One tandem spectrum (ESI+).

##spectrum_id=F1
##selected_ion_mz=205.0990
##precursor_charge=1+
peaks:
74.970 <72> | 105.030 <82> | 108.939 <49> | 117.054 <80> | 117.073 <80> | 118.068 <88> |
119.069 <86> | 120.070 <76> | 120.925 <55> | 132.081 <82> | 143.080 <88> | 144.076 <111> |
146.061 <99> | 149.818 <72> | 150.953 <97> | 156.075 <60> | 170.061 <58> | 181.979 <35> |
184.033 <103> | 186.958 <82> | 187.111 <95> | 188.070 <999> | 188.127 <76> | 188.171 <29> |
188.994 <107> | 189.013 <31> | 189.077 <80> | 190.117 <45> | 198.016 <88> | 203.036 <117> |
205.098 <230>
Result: Composition C11H13N2O2+; not identified further. Elutes at 89 s.
Peak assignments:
205.098: C11H13N2O2+ (precursor)
188.070: C11H10NO2+
170.061: C11H8NO+
146.061: C9H8NO+
132.081: C9H10N+
Chance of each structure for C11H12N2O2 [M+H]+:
Tryptophan, NC(Cc1c[nH]c2ccccc12)C(=O)O 0.26
2-(1H-indol-3-ylmethylamino)acetic acid, O=C(O)CNCc1c[nH]c2ccccc12 0.04
none of these 0.70

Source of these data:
Source: Homo sapiens
Acquired on: maXis
Study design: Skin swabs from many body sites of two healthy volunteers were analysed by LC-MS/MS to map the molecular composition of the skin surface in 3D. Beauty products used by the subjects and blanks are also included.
Extract: ethanol-water (1:1)
Method: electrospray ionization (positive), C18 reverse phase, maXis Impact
Material: skin swab
Clinical group: healthy
Data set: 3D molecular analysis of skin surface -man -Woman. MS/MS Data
